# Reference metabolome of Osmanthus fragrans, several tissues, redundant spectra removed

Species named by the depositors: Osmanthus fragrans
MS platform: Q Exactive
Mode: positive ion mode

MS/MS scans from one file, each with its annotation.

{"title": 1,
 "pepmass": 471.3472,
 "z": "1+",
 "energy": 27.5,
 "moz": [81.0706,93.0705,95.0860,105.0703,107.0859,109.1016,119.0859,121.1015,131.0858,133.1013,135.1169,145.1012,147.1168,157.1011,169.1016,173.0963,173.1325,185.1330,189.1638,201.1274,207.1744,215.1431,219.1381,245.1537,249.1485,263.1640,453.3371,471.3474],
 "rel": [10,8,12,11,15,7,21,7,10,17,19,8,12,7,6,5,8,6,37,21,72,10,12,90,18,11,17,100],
 "ann": ["C6H9+","C7H9+","C7H11+","C8H9+","C8H11+","C8H13+","C9H11+","C9H13+","C10H11+","C10H13+","C10H15+","C11H13+","C11H15+","C12H13+","C13H13+","C12H13O+","C13H17+","C14H17+","C14H21+","C14H17O+","C14H23O+","C15H19O+","C14H19O2+","C16H21O2+","C15H21O3+","C16H23O3+","C30H45O3+ (loss of H2O)","C30H47O4+ (precursor)"]}
-> The ion is C30H47O4+.

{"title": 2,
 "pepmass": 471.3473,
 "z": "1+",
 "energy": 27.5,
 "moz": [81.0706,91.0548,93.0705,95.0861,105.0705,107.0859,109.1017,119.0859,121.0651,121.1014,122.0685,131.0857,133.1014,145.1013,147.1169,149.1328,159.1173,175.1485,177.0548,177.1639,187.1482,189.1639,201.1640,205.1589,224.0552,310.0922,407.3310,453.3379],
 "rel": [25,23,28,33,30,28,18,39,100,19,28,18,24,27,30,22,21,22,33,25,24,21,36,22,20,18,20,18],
 "ann": ["C6H9+","C7H7+","C7H9+","C7H11+","C8H9+","C8H11+","C8H13+","C9H11+","C8H9O+","C9H13+","","C10H11+","C10H13+","C11H13+","C11H15+","C11H17+","C12H15+","C13H19+","C10H9O3+","C13H21+","C14H19+","C14H21+","C15H21+","C14H21O+","","","C29H43O+ (loss of CH2O2 + H2O)","C30H45O3+ (loss of H2O)"]}
-> The ion is C30H47O4+.

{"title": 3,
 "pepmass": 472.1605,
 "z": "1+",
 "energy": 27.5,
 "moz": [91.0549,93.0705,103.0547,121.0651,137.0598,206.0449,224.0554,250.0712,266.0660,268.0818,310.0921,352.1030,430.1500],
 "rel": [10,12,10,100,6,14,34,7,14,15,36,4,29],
 "ann": ["C7H7+","C7H9+","C8H7+","C8H9O+","C8H9O2+","C10H8NO4+","C10H10NO5+","C12H12NO5+","C12H12NO6+","C12H14NO6+","C14H16NO7+","","C22H24NO8+ (loss of C2H2O)"]}
-> Ion formula probably C24H26NO9+.

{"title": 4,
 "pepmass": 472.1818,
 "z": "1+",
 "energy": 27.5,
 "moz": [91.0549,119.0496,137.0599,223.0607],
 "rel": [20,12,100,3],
 "ann": ["C7H7+","C8H7O+","C8H9O2+",""]}
-> Ion formula probably C21H30NO11+.

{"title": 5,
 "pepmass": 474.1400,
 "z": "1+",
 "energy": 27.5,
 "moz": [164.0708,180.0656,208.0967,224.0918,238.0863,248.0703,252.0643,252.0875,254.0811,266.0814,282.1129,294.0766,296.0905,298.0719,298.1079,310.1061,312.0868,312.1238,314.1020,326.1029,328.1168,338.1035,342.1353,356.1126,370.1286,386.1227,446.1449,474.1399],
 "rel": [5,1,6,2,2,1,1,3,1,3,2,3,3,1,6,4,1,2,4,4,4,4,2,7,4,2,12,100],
 "ann": ["C9H10NO2+","C9H10NO3+","C11H14NO3+","C11H14NO4+","C15H12NO2+","C16H10NO2+","C12H12O6+•","C12H14NO5+","C15H12NO3+","C16H12NO3+","C17H16NO3+","C17H12NO4+","C14H16O7+•","C16H12NO5+","C17H16NO4+","C15H18O7+•","C17H14NO5+","C18H18NO4+","C17H16NO5+","C18H16NO5+","C15H20O8+•","C19H16NO5+","C19H20NO5+","C19H18NO6+","C20H20NO6+","","C22H24NO9+ (loss of CO)","C23H24NO10+ (precursor)"]}
-> The ion is best explained as C23H24NO10+.

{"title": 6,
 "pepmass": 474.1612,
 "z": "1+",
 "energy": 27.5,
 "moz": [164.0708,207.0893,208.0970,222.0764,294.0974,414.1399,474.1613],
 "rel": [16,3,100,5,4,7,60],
 "ann": ["C9H10NO2+","","C11H14NO3+","C11H12NO4+","C14H16NO6+","C18H24NO10+ (loss of C2H4O2)","C20H28NO12+ (precursor)"]}
-> The ion is best explained as C20H28NO12+.

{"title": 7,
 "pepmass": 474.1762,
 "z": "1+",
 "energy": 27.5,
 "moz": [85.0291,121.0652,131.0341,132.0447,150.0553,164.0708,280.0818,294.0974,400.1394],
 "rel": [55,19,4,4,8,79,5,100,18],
 "ann": ["C4H5O2+","C8H9O+","C5H7O4+","","C8H8NO2+","C9H10NO2+","C13H14NO6+","C14H16NO6+","C21H22NO7+ (loss of C3H6O2)"]}
-> The ion is best explained as C24H28NO9+.

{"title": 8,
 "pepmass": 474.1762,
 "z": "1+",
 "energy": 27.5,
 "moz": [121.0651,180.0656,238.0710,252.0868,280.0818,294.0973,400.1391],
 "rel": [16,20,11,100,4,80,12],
 "ann": ["C8H9O+","C9H10NO3+","C11H12NO5+","C12H14NO5+","","C14H16NO6+","C21H22NO7+ (loss of C3H6O2)"]}
-> Ion formula probably C24H28NO9+.

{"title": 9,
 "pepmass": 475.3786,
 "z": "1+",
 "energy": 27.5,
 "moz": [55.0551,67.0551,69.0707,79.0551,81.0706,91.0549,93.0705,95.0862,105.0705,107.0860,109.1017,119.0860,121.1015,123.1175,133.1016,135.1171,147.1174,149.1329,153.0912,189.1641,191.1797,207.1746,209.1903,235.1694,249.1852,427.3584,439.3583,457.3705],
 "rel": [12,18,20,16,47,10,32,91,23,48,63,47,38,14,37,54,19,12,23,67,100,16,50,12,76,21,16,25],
 "ann": ["C4H7+","C5H7+","C5H9+","C6H7+","C6H9+","C7H7+","C7H9+","C7H11+","C8H9+","C8H11+","C8H13+","C9H11+","C9H13+","C9H15+","C10H13+","C10H15+","C11H15+","C11H17+","C9H13O2+","C14H21+","C14H23+","C14H23O+","","C15H23O2+","C16H25O2+","C29H47O2+ (loss of CH4O2)","C30H47O2+ (loss of 2 H2O)",""]}
-> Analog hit: Allobetulin | CC1(C)CCC23CCC4(C)C(CCC5C6(C)CCC(O)C(C)(C)C6CCC54C)C2C1OC3 | [M+H]+ | delta +31.9898 | +O2. That gives C30H50O4 ([M+H]+). Reads as two more oxygens. The formula is firmer than the structure.

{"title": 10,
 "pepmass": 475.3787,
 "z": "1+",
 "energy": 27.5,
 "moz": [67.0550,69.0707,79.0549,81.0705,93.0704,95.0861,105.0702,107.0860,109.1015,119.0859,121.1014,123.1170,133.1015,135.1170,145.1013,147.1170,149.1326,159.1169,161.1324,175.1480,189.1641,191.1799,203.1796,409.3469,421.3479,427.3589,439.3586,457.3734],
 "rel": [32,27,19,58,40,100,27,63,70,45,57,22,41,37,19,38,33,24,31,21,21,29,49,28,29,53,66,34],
 "ann": ["C5H7+","C5H9+","C6H7+","C6H9+","C7H9+","C7H11+","C8H9+","C8H11+","C8H13+","C9H11+","C9H13+","C9H15+","C10H13+","C10H15+","C11H13+","C11H15+","C11H17+","C12H15+","C12H17+","C13H19+","C14H21+","C14H23+","C15H23+","","","","C30H47O2+ (loss of 2 H2O)",""]}
-> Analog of Dipterocarpol (CC(C)=CCCC(C)(O)C1CCC2(C)C1CCC1C3(C)CCC(=O)C(C)(C)C3CCC12C); mass difference +31.9898, +O2. Likely C30H50O4, observed as [M+H]+. Most simply two more oxygens, position undetermined. The formula is firmer than the structure.

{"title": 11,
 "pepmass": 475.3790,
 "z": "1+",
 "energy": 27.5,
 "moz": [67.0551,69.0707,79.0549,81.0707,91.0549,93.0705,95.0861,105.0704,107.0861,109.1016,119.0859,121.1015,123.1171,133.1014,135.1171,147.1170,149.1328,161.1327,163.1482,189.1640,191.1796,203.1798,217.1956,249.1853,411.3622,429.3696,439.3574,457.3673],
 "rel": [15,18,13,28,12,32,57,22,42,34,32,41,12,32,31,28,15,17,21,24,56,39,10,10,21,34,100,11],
 "ann": ["C5H7+","C5H9+","C6H7+","C6H9+","C7H7+","C7H9+","C7H11+","C8H9+","C8H11+","C8H13+","C9H11+","C9H13+","C9H15+","C10H13+","C10H15+","C11H15+","C11H17+","C12H17+","C12H19+","C14H21+","C14H23+","C15H23+","C16H25+","","C29H47O+ (loss of CH2O2 + H2O)","","C30H47O2+ (loss of 2 H2O)","C30H49O3+ (loss of H2O)"]}
-> Level 3: related to the [M+H]+ ion of Ursolic acid, CC1CCC2(C(=O)O)CCC3(C)C(=CCC4C5(C)CCC(O)C(C)(C)C5CCC43C)C2C1C, with +H2O (+18.0106 Da). That gives C30H51O4+. Probably water added: a hydrated form, or a less dehydrated ion of the same compound; the site is not known. Treat the relationship as a lead only.

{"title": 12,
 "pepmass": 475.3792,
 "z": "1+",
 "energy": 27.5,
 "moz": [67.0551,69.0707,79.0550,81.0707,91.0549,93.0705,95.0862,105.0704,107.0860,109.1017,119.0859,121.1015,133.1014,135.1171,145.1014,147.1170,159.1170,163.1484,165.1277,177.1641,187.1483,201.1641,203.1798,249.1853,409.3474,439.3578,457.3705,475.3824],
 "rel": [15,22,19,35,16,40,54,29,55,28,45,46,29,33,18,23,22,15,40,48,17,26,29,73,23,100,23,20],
 "ann": ["C5H7+","C5H9+","C6H7+","C6H9+","C7H7+","C7H9+","C7H11+","C8H9+","C8H11+","C8H13+","C9H11+","C9H13+","C10H13+","C10H15+","C11H13+","C11H15+","C12H15+","C12H19+","","C13H21+","C14H19+","C15H21+","C15H23+","C16H25O2+","","C30H47O2+ (loss of 2 H2O)","","C30H51O4+ (precursor)"]}
-> Level 3: related to the [M+H]+ ion of Allobetulin, CC1(C)CCC23CCC4(C)C(CCC5C6(C)CCC(O)C(C)(C)C6CCC54C)C2C1OC3, with +O2 (+31.9898 Da). Formula C30H50O4, [M+H]+. Probably two more oxygens; the site is not known. The formula is firmer than the structure.
